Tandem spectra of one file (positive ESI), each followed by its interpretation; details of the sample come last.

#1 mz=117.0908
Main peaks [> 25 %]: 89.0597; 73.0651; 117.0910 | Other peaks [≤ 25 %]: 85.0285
Composition C6H13O2+; not identified further. Possibly formed in the source. Eluted at 1.8 min.

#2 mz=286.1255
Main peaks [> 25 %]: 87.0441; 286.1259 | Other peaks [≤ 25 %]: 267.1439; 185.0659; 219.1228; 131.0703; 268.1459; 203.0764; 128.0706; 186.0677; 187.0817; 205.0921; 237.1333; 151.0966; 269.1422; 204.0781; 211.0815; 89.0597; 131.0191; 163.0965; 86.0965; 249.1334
Ion C11H21NNaO6+, likely [M+Na]+ of C11H21NO6; structure open. Likely class: Carboxylic acids and derivatives. Another ion of the same compound would help confirm this. Eluted at 1.3 min.

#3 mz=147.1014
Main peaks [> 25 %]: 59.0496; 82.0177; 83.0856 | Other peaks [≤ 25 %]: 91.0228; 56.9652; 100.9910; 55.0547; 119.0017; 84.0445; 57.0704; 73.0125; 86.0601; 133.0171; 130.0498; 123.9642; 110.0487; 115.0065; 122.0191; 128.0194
Composition C7H15O3+; not identified further. Possibly formed in the source. Eluted at 1.3 min.

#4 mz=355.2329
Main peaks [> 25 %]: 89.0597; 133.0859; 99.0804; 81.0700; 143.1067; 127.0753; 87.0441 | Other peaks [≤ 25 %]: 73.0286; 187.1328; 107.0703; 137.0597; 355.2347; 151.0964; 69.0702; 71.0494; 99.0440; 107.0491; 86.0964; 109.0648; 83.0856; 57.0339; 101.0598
Ion C16H35O8+, likely [M+H]+ of C16H34O8; structure open. Likely class: Organooxygen compounds. Eluted at 2.1 min.
Structure candidates for C16H34O8 [M+H]+, most likely first: CCC(CO)(COCCOCCO)COCCOCCOCCO (in silico) (15%) | something else (85%)

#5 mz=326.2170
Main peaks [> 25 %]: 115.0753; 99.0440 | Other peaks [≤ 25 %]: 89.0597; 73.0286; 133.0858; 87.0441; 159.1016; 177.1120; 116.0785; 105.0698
Ion C14H32NO7+, likely [M+NH4]+ of C14H28O7; structure open. Eluted at 1.9 min.
Structure candidates for C14H28O7 [M+NH4]+, most likely first: CC(=O)CCOCCOCCOCCOCCOCCO (41%) | C=COCCOCCOCCOCCOCCOCCO (26%) | CCCC(=O)OCCOCCOCCOCCOCCO (3%) | something else (30%)

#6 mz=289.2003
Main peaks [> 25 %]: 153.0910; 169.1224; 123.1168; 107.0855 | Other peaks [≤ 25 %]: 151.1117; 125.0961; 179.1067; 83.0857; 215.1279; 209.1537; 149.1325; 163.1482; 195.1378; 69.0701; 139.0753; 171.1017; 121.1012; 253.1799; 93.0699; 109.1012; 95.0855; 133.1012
Ion C15H29O5+, likely [M+H]+ of C15H28O5; structure open. Eluted at 2.1 min.

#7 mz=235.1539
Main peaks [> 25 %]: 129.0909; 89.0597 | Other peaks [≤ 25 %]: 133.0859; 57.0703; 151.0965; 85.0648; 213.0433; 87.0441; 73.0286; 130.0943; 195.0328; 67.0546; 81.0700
Ion C11H23O5+, likely [M+H]+ of C11H22O5; structure open. Likely class: Organooxygen compounds. Eluted at 1.9 min.
Structure candidates for C11H22O5 [M+H]+, most likely first: CC(C)CC(=O)OCCOCCOCCO (in silico) (5%) | 2-[2-(2-hydroxyethoxy)ethoxy]ethyl 2-methylbutanoate, CCC(C)C(=O)OCCOCCOCCO (5%) | 2-[2-(2-hydroxyethoxy)ethoxy]ethyl pentanoate, CCCCC(=O)OCCOCCOCCO (3%) | something else (87%)

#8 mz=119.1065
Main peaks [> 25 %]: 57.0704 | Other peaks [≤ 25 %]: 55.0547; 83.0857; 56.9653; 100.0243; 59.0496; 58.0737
Ion C6H15O2+, likely [M+H]+ of C6H14O2; structure open. Likely class: Organooxygen compounds. Eluted at 1.3 min.
Structure candidates for C6H14O2 [M+H]+, most likely first: 3,3-dimethylbutane-1,2-diol, CC(C)(C)C(O)CO (12%) | 2-Methyl-2,4-pentanediol, CC(O)CC(C)(C)O (9%) | something else (79%)

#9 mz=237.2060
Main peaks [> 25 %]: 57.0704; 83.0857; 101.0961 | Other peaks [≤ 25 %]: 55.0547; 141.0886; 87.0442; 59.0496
Composition C12H29O4+; not identified further. Likely class: Organooxygen compounds. Eluted at 1.2 min.

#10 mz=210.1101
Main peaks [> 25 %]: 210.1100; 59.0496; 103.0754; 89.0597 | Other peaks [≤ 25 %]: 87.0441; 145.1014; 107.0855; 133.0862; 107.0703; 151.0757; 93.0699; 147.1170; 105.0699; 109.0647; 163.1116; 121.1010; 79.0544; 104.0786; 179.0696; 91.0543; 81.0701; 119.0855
Composition C9H17NNaO3+; not identified further. Another ion of the same compound would help confirm this. Eluted at 1.9 min.

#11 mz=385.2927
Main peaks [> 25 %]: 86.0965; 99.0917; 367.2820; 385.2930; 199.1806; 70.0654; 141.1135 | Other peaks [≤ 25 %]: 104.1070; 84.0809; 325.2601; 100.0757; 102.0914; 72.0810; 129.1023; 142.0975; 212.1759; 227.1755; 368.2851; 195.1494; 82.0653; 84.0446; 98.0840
Composition C18H37N6O3+; not identified further. Likely class: Carboxylic acids and derivatives. Eluted at 1.6 min.

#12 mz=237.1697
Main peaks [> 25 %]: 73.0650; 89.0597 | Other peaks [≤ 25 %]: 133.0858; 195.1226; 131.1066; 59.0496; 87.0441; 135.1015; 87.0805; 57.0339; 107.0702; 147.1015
Composition C11H25O5+; not identified further. Likely class: Organooxygen compounds. Eluted at 2.0 min.

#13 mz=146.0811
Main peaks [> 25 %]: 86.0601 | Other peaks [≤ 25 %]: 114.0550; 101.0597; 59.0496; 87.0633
Ion C6H12NO3+, likely [M+H]+ of C6H11NO3; structure open. Eluted at 0.6 min.

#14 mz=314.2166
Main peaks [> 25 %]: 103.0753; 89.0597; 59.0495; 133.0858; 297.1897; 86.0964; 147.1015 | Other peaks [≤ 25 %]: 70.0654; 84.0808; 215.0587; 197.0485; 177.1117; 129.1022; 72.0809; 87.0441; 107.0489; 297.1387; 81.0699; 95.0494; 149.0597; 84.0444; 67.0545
Composition C13H32NO7+; not identified further. Likely class: Organooxygen compounds. Eluted at 1.8 min.

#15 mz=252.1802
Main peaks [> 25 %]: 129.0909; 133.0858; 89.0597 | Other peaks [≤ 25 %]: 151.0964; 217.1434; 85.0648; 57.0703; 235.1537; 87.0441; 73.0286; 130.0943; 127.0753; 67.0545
Composition C11H26NO5+; not identified further. Likely class: Organooxygen compounds. Eluted at 1.9 min.

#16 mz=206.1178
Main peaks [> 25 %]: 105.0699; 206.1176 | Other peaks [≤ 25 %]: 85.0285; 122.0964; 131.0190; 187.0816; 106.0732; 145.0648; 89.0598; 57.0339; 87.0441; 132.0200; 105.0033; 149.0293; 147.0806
Ion C12H16NO2+, likely [M+H]+ of C12H15NO2; structure open. Eluted at 1.6 min.
Structure candidates for C12H15NO2 [M+H]+, most likely first: 4-oxo-N-(2-phenylethyl)butanamide, O=CCCC(=O)NCCc1ccccc1 (47%) | something else (53%)

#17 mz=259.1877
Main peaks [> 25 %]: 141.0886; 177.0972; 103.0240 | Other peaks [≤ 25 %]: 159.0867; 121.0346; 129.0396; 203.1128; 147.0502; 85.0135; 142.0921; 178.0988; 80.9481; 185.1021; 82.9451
Composition C12H28NaO4+; not identified further. Another ion of the same compound would help confirm this. Eluted at 1.1 min.

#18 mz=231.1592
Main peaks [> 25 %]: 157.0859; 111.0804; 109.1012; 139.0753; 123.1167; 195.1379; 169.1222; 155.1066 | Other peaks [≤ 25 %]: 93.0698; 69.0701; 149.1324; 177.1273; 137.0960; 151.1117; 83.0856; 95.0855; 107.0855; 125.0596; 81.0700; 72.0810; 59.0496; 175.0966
Ion C12H23O4+, likely [M+H]+ of C12H22O4; structure open. Eluted at 2.0 min.

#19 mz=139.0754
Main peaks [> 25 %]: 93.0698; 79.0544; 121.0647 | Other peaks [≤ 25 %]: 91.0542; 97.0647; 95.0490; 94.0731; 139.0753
Composition C8H11O2+; not identified further. Eluted at 1.7 min.

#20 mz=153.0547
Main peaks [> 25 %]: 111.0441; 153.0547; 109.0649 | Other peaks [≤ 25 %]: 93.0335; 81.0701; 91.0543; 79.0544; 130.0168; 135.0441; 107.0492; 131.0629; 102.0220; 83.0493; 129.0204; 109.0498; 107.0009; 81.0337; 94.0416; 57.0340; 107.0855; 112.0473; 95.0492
Composition C8H9O3+; not identified further. Eluted at 1.5 min.

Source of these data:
Source given for the study: environmental samples
Mass spectrometer: Q Exactive
Preparation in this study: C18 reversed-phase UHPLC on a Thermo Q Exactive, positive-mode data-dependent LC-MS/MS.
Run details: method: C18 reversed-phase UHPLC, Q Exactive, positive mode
Dataset: EMP 500 Metabolomics
